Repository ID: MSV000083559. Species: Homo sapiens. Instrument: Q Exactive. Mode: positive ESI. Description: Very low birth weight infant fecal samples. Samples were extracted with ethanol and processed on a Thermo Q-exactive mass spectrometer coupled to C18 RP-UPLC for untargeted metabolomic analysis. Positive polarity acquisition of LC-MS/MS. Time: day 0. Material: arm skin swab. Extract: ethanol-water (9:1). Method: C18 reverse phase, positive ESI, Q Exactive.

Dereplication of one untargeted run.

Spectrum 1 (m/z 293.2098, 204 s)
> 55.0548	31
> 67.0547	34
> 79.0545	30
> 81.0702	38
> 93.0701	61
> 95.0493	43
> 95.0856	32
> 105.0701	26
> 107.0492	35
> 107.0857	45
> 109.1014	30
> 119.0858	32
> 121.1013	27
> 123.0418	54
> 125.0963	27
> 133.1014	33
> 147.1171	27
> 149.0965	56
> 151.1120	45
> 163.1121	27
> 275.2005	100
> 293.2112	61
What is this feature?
Composition C18H29O3+; not identified further.

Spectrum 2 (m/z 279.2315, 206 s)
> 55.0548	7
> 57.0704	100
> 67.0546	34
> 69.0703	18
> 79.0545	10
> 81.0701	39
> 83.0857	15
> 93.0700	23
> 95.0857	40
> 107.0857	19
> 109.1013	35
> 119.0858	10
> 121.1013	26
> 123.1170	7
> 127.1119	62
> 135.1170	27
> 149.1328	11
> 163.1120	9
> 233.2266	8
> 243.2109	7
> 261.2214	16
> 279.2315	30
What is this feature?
Composition C18H31O2+; not identified further.

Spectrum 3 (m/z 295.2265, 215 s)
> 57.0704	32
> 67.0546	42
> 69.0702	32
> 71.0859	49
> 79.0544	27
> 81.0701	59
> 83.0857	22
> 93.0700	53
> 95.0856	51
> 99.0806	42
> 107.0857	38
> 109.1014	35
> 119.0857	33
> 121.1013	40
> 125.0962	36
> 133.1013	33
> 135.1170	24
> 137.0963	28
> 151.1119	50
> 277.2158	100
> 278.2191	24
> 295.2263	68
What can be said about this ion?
Composition C18H31O3+; not identified further.

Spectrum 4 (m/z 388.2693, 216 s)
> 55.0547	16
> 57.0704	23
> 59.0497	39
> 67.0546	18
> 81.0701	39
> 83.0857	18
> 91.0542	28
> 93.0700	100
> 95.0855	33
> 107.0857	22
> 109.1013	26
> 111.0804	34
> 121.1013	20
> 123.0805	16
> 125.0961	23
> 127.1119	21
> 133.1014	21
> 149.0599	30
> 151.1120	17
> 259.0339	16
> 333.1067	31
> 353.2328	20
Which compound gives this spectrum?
C20H38NO6+; most likely C20H34O6 as [M+NH4]+. No structure assigned.

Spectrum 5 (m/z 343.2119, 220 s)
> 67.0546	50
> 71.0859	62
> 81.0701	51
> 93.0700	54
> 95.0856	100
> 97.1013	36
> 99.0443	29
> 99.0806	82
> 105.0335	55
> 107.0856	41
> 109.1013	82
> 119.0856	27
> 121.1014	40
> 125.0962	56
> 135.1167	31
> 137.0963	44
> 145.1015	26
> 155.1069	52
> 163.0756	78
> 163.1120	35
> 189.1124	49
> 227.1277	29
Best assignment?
C18H31O6+; most likely C18H30O6 as [M+H]+. No structure assigned.

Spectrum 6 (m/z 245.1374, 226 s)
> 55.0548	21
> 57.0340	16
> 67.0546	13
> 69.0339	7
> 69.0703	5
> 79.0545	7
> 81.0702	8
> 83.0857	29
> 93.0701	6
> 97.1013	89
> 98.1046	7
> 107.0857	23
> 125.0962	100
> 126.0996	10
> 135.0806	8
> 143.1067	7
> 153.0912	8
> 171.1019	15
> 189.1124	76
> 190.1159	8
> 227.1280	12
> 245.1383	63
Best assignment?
Assigned ions: 125.0962 C8H13O+, 97.1013 C7H13+. Composition C12H21O5+; not identified further.

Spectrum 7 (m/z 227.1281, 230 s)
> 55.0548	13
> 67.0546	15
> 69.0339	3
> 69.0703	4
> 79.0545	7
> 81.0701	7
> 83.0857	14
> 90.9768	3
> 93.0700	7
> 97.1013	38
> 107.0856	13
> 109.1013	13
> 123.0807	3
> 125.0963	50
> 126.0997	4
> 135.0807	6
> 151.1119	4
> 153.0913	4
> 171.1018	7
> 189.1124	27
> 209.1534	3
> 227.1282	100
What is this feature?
Composition C12H19O4+; not identified further. May be an in-source fragment.

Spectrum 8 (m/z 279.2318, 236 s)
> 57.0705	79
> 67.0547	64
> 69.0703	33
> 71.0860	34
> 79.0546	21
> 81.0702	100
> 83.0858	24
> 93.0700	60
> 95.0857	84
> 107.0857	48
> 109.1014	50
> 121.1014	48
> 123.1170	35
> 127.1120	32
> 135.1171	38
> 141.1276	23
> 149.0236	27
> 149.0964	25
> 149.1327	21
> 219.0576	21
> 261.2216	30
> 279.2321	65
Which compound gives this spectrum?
Fragment formulas: 95.0857 C7H11+, 81.0702 C6H9+, 67.0547 C5H7+, 57.0705 C4H9+. Composition C18H31O2+; not identified further.

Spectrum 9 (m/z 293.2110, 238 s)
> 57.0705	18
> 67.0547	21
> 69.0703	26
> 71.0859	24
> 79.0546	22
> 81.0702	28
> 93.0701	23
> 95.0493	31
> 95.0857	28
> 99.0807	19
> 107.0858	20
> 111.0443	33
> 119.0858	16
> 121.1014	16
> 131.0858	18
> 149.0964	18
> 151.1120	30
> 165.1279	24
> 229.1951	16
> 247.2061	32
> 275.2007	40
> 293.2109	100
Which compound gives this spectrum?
Fragment formulas: 275.2007 C18H27O2+, 247.2061 C17H27O+, 111.0443 C6H7O2+, 95.0493 C6H7O+. Composition C18H29O3+; not identified further.

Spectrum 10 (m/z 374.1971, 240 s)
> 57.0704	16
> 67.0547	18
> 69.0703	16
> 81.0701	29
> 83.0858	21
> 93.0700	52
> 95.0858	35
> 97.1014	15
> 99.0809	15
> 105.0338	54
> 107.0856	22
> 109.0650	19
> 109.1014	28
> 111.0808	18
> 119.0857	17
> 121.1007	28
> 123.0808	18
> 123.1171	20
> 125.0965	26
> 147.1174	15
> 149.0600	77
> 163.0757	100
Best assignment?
Assigned ions: 163.0757 C10H11O2+, 149.0600 C9H9O2+, 105.0338 C7H5O+, 93.0700 C7H9+. C21H28NO5+; most likely C21H24O5 as [M+NH4]+. No structure assigned.

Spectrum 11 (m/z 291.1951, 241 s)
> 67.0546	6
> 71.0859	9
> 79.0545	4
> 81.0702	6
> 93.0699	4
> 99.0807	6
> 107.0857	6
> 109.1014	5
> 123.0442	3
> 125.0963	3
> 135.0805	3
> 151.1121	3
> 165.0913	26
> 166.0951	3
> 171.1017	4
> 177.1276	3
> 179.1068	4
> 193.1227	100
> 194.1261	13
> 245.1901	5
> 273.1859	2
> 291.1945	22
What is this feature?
Composition C18H27O3+; not identified further.

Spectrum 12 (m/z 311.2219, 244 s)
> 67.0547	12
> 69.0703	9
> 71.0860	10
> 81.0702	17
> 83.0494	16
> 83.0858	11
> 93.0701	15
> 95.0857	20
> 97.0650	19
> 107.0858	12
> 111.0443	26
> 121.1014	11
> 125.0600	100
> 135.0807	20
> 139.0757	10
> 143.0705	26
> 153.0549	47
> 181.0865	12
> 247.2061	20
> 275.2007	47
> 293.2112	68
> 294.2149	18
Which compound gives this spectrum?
Composition C18H31O4+; not identified further.
